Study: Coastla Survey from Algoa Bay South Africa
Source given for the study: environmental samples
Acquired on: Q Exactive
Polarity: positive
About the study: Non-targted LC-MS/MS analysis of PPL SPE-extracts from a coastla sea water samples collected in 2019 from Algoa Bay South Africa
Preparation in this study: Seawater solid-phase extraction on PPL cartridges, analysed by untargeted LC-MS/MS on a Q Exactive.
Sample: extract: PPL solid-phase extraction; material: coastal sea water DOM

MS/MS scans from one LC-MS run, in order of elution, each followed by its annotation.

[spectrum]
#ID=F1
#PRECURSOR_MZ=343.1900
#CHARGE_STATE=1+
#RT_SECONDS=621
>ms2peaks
81.0705 237 "C6H9+" | 93.0704 309 "C7H9+" | 95.0860 346 "C7H11+"
105.0702 222 "C8H9+" | 107.0859 286 "C8H11+" | 109.1015 259 "C8H13+"
119.0857 247 "C9H11+" | 121.1013 212 | 131.0856 358 "C10H11+"
139.0753 229 "C8H11O2+" | 145.1012 376 "C11H13+" | 159.1168 213 "C12H15+"
283.1688 999 "C19H23O2+" | 311.1646 547 "C20H23O3+" | 325.1798 234 "C21H25O3+"
325.2162 311 | 329.1746 261 "C20H25O4+" | 343.1897 657 "precursor"
Call: Ion formula C21H27O4+; adduct and structure open.

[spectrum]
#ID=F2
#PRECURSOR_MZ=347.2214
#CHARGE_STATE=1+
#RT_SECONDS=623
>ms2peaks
81.0705 568 "C6H9+" | 93.0704 498 "C7H9+" | 95.0860 599 "C7H11+"
107.0858 662 "C8H11+" | 109.1015 580 "C8H13+" | 119.0857 639 "C9H11+"
121.1013 608 | 133.1013 569 | 145.1013 594 "C11H13+"
157.1012 483 "C12H13+" | 199.1481 639 "C15H19+" | 255.1381 519
269.1902 594 "C19H25O+" | 287.2008 504 "C19H27O2+" | 297.1849 728 "C20H25O2+"
315.1956 941 "C20H27O3+" | 329.2107 600 "C21H29O3+" | 347.2211 999 "precursor"
Call: Ion formula C21H31O4+; adduct and structure open.

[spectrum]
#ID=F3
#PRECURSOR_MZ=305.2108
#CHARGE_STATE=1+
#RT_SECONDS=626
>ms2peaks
81.0705 377 "C6H9+" | 95.0860 512 "C7H11+" | 107.0859 430 "C8H11+"
109.1015 429 "C8H13+" | 119.0857 423 "C9H11+" | 121.1014 488
133.1012 395 | 171.1168 445 "C13H15+" | 185.1324 391 "C14H17+"
193.0495 660 | 227.1791 396 "C17H23+" | 245.1538 505 "C16H21O2+"
245.1903 555 "C17H25O+" | 273.1490 455 | 273.1849 999 "C18H25O2+"
287.1647 359 | 287.2008 573 "C19H27O2+" | 305.2109 846 "precursor"
Call: Ion formula C19H29O3+; adduct and structure open.

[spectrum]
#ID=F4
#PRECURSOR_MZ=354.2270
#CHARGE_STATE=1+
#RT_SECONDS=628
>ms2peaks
81.0705 94 "C6H9+" | 95.0859 94 "C7H11+" | 97.0653 172 "C6H9O+"
97.1016 289 "C7H13+" | 111.1171 293 "C8H15+" | 121.1014 175
139.1118 652 "C9H15O+" | 171.1380 999 "C10H19O2+" | 179.0704 123 "C10H11O3+"
193.0496 160 "C10H9O4+" | 193.0860 240 "C11H13O3+" | 207.1015 69 "C12H15O3+"
277.1797 80 "C17H25O3+" | 287.1637 195 "C18H23O3+" | 287.1997 130
305.1751 522 "C18H25O4+" | 305.2102 70 | 319.2261 92
Call: Likely formula C19H28O5 ([M+NH4]+, ion C19H32NO5+).

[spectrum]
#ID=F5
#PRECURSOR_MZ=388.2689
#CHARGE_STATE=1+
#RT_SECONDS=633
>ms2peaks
79.0548 34 | 83.0861 139 "C6H11+" | 91.0546 41 "C7H7+"
93.0703 180 "C7H9+" | 95.0859 99 "C7H11+" | 105.0702 40
107.0858 410 "C8H11+" | 109.1014 74 "C8H13+" | 119.0857 88 "C9H11+"
121.1013 314 | 123.1169 31 | 131.0703 83 "C6H11O3+"
135.1168 999 "C10H15+" | 149.1324 138 "C11H17+" | 191.1793 195 "C14H23+"
225.1481 55 "C13H21O3+" | 281.2109 81 "C17H29O3+"
Call: Likely formula C20H34O6 ([M+NH4]+, ion C20H38NO6+).

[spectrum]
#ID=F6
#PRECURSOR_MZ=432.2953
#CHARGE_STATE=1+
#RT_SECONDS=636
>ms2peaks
83.0861 134 "C6H11+" | 91.0547 39 | 93.0704 158 "C7H9+"
95.0860 84 "C7H11+" | 105.0702 36 | 107.0859 352 "C8H11+"
109.1015 72 "C8H13+" | 117.0549 213 "C5H9O3+" | 119.0857 78 "C9H11+"
121.1014 285 | 123.1170 33 | 131.0704 48 "C6H11O3+"
135.0653 85 | 135.1169 999 "C10H15+" | 149.1325 117 "C11H17+"
191.1794 266 "C14H23+" | 225.1482 31 | 281.2111 65 "C17H29O3+"
Call: Likely formula C22H38O7 ([M+NH4]+, ion C22H42NO7+).

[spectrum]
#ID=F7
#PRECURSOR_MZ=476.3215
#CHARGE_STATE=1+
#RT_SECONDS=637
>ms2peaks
81.0705 57 "C6H9+" | 83.0861 137 "C6H11+" | 91.0547 49 "C7H7+"
93.0704 185 "C7H9+" | 95.0860 138 "C7H11+" | 105.0702 47 "C8H9+"
107.0859 366 "C8H11+" | 109.1015 117 "C8H13+" | 117.0549 341 "C5H9O3+"
119.0857 100 "C9H11+" | 121.1014 309 | 123.1170 53 "C9H15+"
133.1013 61 | 135.1169 999 "C10H15+" | 149.1325 139 "C11H17+"
179.0916 107 "C7H15O5+" | 191.1794 254 "C14H23+" | 281.2113 67 "C17H29O3+"
Call: Likely formula C24H42O8 ([M+NH4]+, ion C24H46NO8+).

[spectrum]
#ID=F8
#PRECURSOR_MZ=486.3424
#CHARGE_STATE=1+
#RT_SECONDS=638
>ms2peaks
85.1018 253 "C6H13+" | 89.0603 150 | 95.0860 90 "C7H11+"
107.0858 80 "C8H11+" | 109.1015 99 "C8H13+" | 117.0549 999 "C5H9O3+"
119.0857 98 "C9H11+" | 121.0650 121 "C8H9O+" | 133.0860 178
133.1013 80 | 147.0805 373 "C10H11O+" | 161.0810 138 "C7H13O4+"
163.1118 95 "C11H15O+" | 209.1171 523 "C12H17O3+" | 237.1112 101 "C13H17O4+"
291.2317 106 "C19H31O2+" | 335.2580 151 "C21H35O3+" | 363.2530 103
Call: Likely formula C26H44O7 ([M+NH4]+, ion C26H48NO7+).

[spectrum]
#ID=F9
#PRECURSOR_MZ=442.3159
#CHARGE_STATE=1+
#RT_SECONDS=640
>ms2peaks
81.0705 171 "C6H9+" | 85.1017 808 "C6H13+" | 95.0860 214 "C7H11+"
107.0859 165 "C8H11+" | 109.1015 186 "C8H13+" | 117.0549 999 "C5H9O3+"
119.0858 153 "C9H11+" | 121.0649 234 "C8H9O+" | 121.1013 188
135.1169 138 "C10H15+" | 147.0804 593 "C10H11O+" | 163.1118 141 "C11H15O+"
165.0909 192 "C10H13O2+" | 209.1170 598 "C12H17O3+" | 237.1115 227 "C13H17O4+"
247.2053 182 "C17H27O+" | 291.2316 967 "C19H31O2+" | 363.2527 254 "C22H35O4+"
Call: Likely formula C24H40O6 ([M+NH4]+, ion C24H44NO6+).

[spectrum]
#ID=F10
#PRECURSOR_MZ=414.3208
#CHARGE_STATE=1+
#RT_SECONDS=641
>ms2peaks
85.1018 199 "C6H13+" | 89.0602 541 | 93.0704 153 "C7H9+"
95.0860 134 "C7H11+" | 109.1015 122 "C8H13+" | 117.0548 114 "C5H9O3+"
121.0650 811 "C8H9O+" | 133.0860 282 | 165.0910 512 "C10H13O2+"
209.1169 122 "C12H17O3+" | 271.1538 999 "C14H23O5+" | 273.1852 120
287.2010 104 | 305.2118 99 | 315.1952 143
333.2072 99 | 347.2195 130 | 397.2943 112 "C23H41O5+"
Call: Likely formula C23H40O5 ([M+NH4]+, ion C23H44NO5+).
Chance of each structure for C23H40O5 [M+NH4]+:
- CCCCCCC(C)(C)c1ccc(OCCOCCOCCOCCO)cc1: 30%
- other: 70%

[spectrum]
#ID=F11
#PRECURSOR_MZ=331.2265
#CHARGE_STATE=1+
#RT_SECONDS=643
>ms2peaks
81.0704 256 "C6H9+" | 95.0859 324 "C7H11+" | 107.0859 230 "C8H11+"
109.1014 327 "C8H13+" | 119.0858 257 "C9H11+" | 121.1014 269
123.1170 218 "C9H15+" | 133.1012 301 | 147.1169 241 "C11H15+"
163.1116 223 "C11H15O+" | 253.1954 265 "C19H25+" | 257.1901 265 "C18H25O+"
271.1697 219 "C18H23O2+" | 271.2054 451 "C19H27O+" | 281.1898 224 "C20H25O+"
299.2003 999 "C20H27O2+" | 313.2158 298 "C21H29O2+" | 331.2259 730 "precursor"
Call: Ion formula C21H31O3+; adduct and structure open.

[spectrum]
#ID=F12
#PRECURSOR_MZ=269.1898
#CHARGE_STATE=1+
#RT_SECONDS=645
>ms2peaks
95.0860 129 "C7H11+" | 107.0859 20 "C8H11+" | 109.1015 18 "C8H13+"
121.0649 18 "C8H9O+" | 121.1012 17 | 133.1012 21
143.0858 17 "C11H11+" | 171.0804 159 "C12H11O+" | 175.1117 58 "C12H15O+"
185.0962 18 "C13H13O+" | 185.1327 18 "C14H17+" | 187.1117 27 "C13H15O+"
209.1338 24 | 213.1273 354 "C15H17O+" | 226.1353 30
227.1430 225 "C16H19O+" | 228.2319 22 | 269.1898 999 "precursor"
Call: Ion formula C19H25O+; adduct and structure open.
